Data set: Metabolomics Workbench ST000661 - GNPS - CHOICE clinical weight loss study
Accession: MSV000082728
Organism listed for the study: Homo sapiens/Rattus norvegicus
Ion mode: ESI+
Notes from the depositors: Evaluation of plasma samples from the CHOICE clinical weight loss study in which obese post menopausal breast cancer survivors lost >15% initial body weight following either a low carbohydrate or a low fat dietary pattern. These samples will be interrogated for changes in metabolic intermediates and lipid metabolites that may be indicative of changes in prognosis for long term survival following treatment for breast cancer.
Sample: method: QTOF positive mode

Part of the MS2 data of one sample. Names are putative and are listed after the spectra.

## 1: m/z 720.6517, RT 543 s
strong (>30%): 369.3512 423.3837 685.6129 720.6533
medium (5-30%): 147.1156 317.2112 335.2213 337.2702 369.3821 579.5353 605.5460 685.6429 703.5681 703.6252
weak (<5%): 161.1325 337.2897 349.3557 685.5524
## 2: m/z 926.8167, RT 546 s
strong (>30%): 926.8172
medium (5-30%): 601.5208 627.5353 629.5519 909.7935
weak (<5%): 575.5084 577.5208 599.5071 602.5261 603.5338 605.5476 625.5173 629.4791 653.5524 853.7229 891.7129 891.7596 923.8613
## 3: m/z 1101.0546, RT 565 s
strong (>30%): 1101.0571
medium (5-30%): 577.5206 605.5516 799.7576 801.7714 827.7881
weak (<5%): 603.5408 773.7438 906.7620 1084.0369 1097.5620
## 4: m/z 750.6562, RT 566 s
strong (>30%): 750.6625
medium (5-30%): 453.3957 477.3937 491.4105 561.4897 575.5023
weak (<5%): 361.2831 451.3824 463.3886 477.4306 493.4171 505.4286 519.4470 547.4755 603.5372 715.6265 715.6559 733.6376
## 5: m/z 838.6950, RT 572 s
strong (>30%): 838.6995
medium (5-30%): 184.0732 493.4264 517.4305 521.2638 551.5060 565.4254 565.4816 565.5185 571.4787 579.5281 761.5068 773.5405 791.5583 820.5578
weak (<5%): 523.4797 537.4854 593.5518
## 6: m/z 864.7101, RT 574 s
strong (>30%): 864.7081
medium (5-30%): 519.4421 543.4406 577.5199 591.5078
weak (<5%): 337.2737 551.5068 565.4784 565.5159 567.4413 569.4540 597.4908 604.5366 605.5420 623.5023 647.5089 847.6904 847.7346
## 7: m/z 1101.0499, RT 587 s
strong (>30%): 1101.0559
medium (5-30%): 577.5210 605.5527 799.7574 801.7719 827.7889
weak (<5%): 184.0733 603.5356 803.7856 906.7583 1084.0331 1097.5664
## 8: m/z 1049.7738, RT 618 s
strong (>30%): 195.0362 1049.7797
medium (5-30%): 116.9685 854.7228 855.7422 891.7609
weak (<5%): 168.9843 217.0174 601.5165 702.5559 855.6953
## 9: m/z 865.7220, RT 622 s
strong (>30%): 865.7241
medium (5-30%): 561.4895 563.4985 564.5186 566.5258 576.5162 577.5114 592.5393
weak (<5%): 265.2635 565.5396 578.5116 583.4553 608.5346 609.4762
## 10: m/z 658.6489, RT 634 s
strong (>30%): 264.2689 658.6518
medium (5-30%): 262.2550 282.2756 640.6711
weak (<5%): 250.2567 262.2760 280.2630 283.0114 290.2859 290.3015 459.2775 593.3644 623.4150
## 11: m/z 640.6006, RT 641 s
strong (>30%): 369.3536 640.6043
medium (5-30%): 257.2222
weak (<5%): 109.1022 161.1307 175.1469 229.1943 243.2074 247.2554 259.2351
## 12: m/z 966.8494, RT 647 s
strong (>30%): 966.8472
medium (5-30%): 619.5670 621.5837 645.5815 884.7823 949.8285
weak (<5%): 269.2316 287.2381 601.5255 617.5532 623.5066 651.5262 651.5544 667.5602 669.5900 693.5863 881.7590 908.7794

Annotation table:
1 (720.6517): C45H86NO5+; most likely C45H82O5 as [M+NH4]+. No structure assigned. Confidence 0.96.
Peak assignments: 720.6533 precursor | 703.6252 C45H83O5+ | 685.6429 C45H83NO3+• | 685.6129 C45H81O4+ | 579.5353 C37H71O4+ | 423.3837 C27H51O3+ | 369.3512 C27H45+ | 337.2897 C25H37+ | 335.2213 C20H31O4+ | 317.2112 C20H29O3+
2 (926.8167): Composition C59H108NO6+; not identified further.
Peak assignments: 926.8172 precursor | 909.7935 C59H105O6+ | 653.5524 C43H73O4+ | 629.5519 C41H73O4+ | 629.4791 C39H65O6+ | 627.5353 C41H71O4+ | 625.5173 C41H69O4+ | 603.5338 C39H71O4+ | 601.5208 C39H69O4+ | 599.5071 C39H67O4+ | 577.5208 C37H69O4+ | 575.5084 C37H67O4+
3 (1101.0546): Best ion formula, uncertain: C71H138NO6+.
Peak assignments: 1101.0571 precursor | 1084.0369 C71H135O6+ | 827.7881 C55H103O4+ | 801.7714 C53H101O4+ | 799.7576 C53H99O4+
4 (750.6562): Best ion formula, uncertain: C46H88NO6+.
Peak assignments: 750.6625 precursor | 733.6376 C46H85O6+ | 715.6265 C46H83O5+ | 603.5372 C39H71O4+ | 575.5023 C37H67O4+ | 561.4897 C36H65O4+ | 547.4755 C35H63O4+ | 505.4286 C32H57O4+ | 491.4105 C31H55O4+ | 477.4306 C31H57O3+ | 477.3937 C30H53O4+ | 453.3957 C28H53O4+ | 451.3824 C28H51O4+
5 (838.6950): Level 4: C53H92NO6+.
Peak assignments: 838.6995 precursor | 593.5518 C38H73O4+ | 565.5185 C36H69O4+ | 565.4816 C35H65O5+ | 565.4254 C37H57O4+ | 551.5060 C35H67O4+ | 523.4797 C36H61NO+• | 493.4264 C31H57O4+ | 184.0732 C9H12O4+•
6 (864.7101): Composition C55H94NO6+; not identified further. Class: Glycerolipids.
Peak assignments: 864.7081 precursor | 647.5089 C43H67O4+ | 623.5023 C41H67O4+ | 605.5420 C38H71NO4+• | 597.4908 C39H65O4+ | 577.5199 C37H69O4+ | 567.4413 C37H59O4+ | 551.5068 C35H67O4+ | 543.4406 C35H59O4+ | 519.4421 C33H59O4+ | 337.2737 C21H37O3+
7 (1101.0499): Best ion formula, uncertain: C71H138NO6+.
Peak assignments: 1101.0559 precursor | 1084.0331 C71H135O6+ | 827.7889 C55H103O4+ | 801.7719 C53H101O4+ | 799.7574 C53H99O4+
8 (1049.7738): No annotation.
9 (865.7220): Best ion formula, uncertain: C54H98NaO6+.
Peak assignments: 865.7241 precursor | 576.5162 C37H68O4+• | 565.5396 C40H69O+
10 (658.6489): [M+H-H2O]+ of Cer 44:2;O2, C44H85NO3 (rule-based lipid annotation). Only the total of carbons and double bonds is known.
Peak assignments: 658.6518 precursor | 290.2859 C20H36N+ | 280.2630 C18H34NO+ | 264.2689 C18H34N+ | 262.2550 C18H32N+
11 (640.6006): [M+NH4]+ of CE 16:1, C43H74O2 (rule-based lipid annotation). The chain is known only by its carbons and double bonds.
Peak assignments: 640.6043 precursor | 369.3536 C27H45+
12 (966.8494): Composition C62H112NO6+; not identified further. Class: Glycerolipids.
Peak assignments: 966.8472 precursor | 949.8285 C62H109O6+ | 908.7794 C58H102NO6+ | 884.7823 C60H102NO3+ | 881.7590 C57H101O6+ | 693.5863 C46H77O4+ | 651.5544 C40H75O6+ | 645.5815 C42H77O4+ | 623.5066 C41H67O4+ | 621.5837 C40H77O4+ | 619.5670 C40H75O4+ | 617.5532 C40H73O4+ | 601.5255 C39H69O4+ | 287.2381 C20H31O+
